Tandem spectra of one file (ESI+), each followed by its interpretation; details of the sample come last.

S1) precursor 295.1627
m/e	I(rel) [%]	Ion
96.0807	3	C6H10N+ (loss of C7H14NNaO4)
114.0913	11	C6H12NO+ (loss of C7H12NNaO3)
146.1174	2	C7H16NO2+ (loss of C6H8NNaO2)
207.0991	5	C10H16NaO3+ (loss of C3H8N2O)
246.1067	1
249.1096	2	C12H18NaO4+ (loss of CH6N2)
263.1335	1
277.1046	1
278.1331	6
295.1626	100	C13H24N2NaO4+ precursor
The ion is C13H24N2NaO4+. This ion alone may not settle the call. RT = 4.2 min

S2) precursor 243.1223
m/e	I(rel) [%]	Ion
99.0439	100	C5H7O2+ (loss of C7H12O3)
109.0647	12	C7H9O+ (loss of C5H10O4)
114.0912	7
125.0595	7	C7H9O2+ (loss of C5H10O3)
135.0438	9
137.0959	14
153.0544	8	C8H9O3+ (loss of C4H10O2)
179.1064	20	C11H15O2+ (loss of CH2O2 + H2O)
183.1013	11	C10H15O3+ (loss of C2H4O2)
243.1226	6	C12H19O5+ precursor
Ion C12H19O5+, likely [M+H]+ of C12H18O5; structure open. RT = 4.2 min

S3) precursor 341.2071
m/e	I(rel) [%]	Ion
96.0807	4
114.0913	50	C6H12NO+
132.1017	8	C6H14NO2+
182.1174	62	C10H16NO2+ (loss of C7H13NO3)
192.1016	4
209.1284	8	C11H17N2O2+ (loss of C6H12O3)
210.1123	100	C11H16NO3+ (loss of C6H13NO2)
323.1961	4
323.2521	6
341.2067	15	C17H29N2O5+ precursor
Ion C17H29N2O5+, likely [M+H]+ of C17H28N2O5; structure open. RT = 4.3 min

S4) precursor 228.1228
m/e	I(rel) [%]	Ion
86.0600	8	C4H8NO+ (loss of C7H10O3)
96.0807	100	C6H10N+ (loss of C5H8O4)
97.0283	10	C5H5O2+ (loss of C6H13NO2)
97.0647	6	C6H9O+ (loss of C5H9NO3)
114.0549	21	C5H8NO2+ (loss of C6H10O2)
114.0912	63	C6H12NO+ (loss of C5H6O3)
182.1167	9	C10H16NO2+ (loss of CH2O2)
200.1279	15	C10H18NO3+ (loss of CO)
210.1122	35	C11H16NO3+ (loss of H2O)
228.1224	7	C11H18NO4+ precursor
The ion is C11H18NO4+. RT = 4.3 min

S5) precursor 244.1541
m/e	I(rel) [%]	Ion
84.0808	56	C5H10N+ (loss of C7H12O4)
85.0648	100	C5H9O+ (loss of C7H13NO3)
100.0756	27	C5H10NO+ (loss of C7H12O3)
111.0440	27	C6H7O2+ (loss of C6H15NO2)
114.0913	53	C6H12NO+ (loss of C6H10O3)
115.0753	16	C6H11O2+ (loss of C6H11NO2)
115.0946	15
166.0944	15
184.1331	22	C10H18NO2+ (loss of C2H4O2)
212.1281	92	C11H18NO3+ (loss of CH4O)
The ion is C12H22NO4+. RT = 4.3 min

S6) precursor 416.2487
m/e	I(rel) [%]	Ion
89.0597	32	C4H9O2+
114.0913	24
117.0546	100	C5H9O3+
133.0859	22	C6H13O3+
335.1118	13
335.1494	12
353.1226	10
363.1454	14
381.1172	20
381.1559	13
The ion is C17H38NO10+. Class: Carboxylic acids and derivatives. RT = 4.4 min

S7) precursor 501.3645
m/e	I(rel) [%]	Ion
84.0808	8	C5H10N+
114.0913	26	C6H12NO+
146.1175	6	C7H16NO2+
242.1746	9	C13H24NO3+
259.2015	9	C13H27N2O3+
269.1859	5	C14H25N2O3+
371.2541	6	C19H35N2O5+ (loss of C6H14N2O)
388.2807	16	C19H38N3O5+ (loss of C6H11NO)
456.3521	6
501.3649	100	C25H49N4O6+ precursor
Ion C25H49N4O6+, likely [M+H]+ of C25H48N4O6; structure open. RT = 4.4 min

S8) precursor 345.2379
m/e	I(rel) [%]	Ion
114.0913	100	C6H12NO+
115.0753	10	C6H11O2+
186.1488	31	C10H20NO2+ (loss of C7H13NO3)
228.1592	21	C12H22NO3+ (loss of C5H11NO2)
237.1440	10	C9H21N2O5+ (loss of C8H12)
245.1861	12	C12H25N2O3+ (loss of C5H8O2)
246.1487	52	C15H20NO2+ (loss of C2H13NO3)
313.2114	11	C16H29N2O4+ (loss of CH4O)
327.2277	19	C17H31N2O4+ (loss of H2O)
345.2379	22	C17H33N2O5+ precursor
Best ion formula, uncertain: C17H33N2O5+. RT = 4.4 min.
Ranked candidates for C17H32N2O5 [M+H]+: CC(C)(C)OC(=O)NCCCCCC(=O)NCCCCCC(=O)O 0.13 | something else 0.87

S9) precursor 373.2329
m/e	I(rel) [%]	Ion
96.0806	3
114.0913	84	C6H12NO+
115.0752	3
132.1018	5	C6H14NO2+
227.1753	2
228.1593	100	C12H22NO3+ (loss of C6H11NO3)
242.1384	3
245.1858	4
355.2225	14	C18H31N2O5+ (loss of H2O)
373.2334	7	C18H33N2O6+ precursor
Ion C18H33N2O6+, likely [M+H]+ of C18H32N2O6; structure open. RT = 4.4 min.
Ranked candidates for C18H32N2O6 [M+H]+: O=C(O)CCCCCNC(=O)CCCCCNC(=O)CCCCC(=O)O (in silico) 0.16 | O=C(O)CCCCCNC(=O)CCCCC(=O)NCCCCCC(=O)O 0.05 | something else 0.79

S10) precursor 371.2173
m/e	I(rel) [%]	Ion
96.0807	8	C6H10N+
114.0913	100	C6H12NO+
130.0862	6	C6H12NO2+
132.1019	5	C6H14NO2+
222.1125	14	C12H16NO3+ (loss of C6H15NO3)
226.1438	14	C12H20NO3+ (loss of C6H11NO3)
240.1230	7	C12H18NO4+ (loss of C6H13NO2)
339.1916	9	C17H27N2O5+ (loss of CH4O)
353.2070	7	C18H29N2O5+ (loss of H2O)
371.2181	10	C18H31N2O6+ precursor
Best ion formula, uncertain: C18H31N2O6+. RT = 4.5 min

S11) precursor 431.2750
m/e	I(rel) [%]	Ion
95.0491	13	C6H7O+
96.0807	19	C6H10N+
114.0914	100	C6H12NO+
132.1019	10	C6H14NO2+
208.1332	82	C12H18NO2+
228.1595	23	C12H22NO3+
245.1859	12	C12H25N2O3+ (loss of C9H14O4)
321.2171	10	C18H29N2O3+ (loss of C3H10O4)
339.2279	72	C18H31N2O4+ (loss of C3H8O3)
431.2747	18	C21H39N2O7+ precursor
Best ion formula, uncertain: C21H39N2O7+. RT = 4.5 min

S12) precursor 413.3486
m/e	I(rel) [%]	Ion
96.0807	9	C6H10N+
114.0913	35	C6H12NO+
170.1539	35	C10H20NO+
187.1804	16	C10H23N2O+
209.1648	9	C12H21N2O+
227.1754	12	C12H23N2O2+ (loss of C10H22N2O)
283.2380	15	C16H31N2O2+ (loss of C6H14N2O)
300.2646	23	C16H34N3O2+ (loss of C6H11NO)
395.3378	6	C22H43N4O2+ (loss of H2O)
413.3486	100	C22H45N4O3+ precursor
Ion C22H45N4O3+, likely [M+H]+ of C22H44N4O3; structure open. RT = 4.6 min.
Ranked candidates for C22H44N4O3 [M+H]+: CCCCNC(=O)CCCCCNC(=O)CCCCCNC(=O)CCCCCN (in silico) 0.11 | something else 0.89

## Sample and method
Source given for the study: environmental samples
Instrument: Q Exactive
Study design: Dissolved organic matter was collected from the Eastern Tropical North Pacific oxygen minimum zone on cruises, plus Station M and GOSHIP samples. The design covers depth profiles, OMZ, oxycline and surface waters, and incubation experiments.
Extract: solid phase extraction (PPL), methanol
Material: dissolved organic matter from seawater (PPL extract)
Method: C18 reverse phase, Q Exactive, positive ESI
Study: Lab ETNP 2017 and 2018
Keywords: DOM, marine metabolomes
Repository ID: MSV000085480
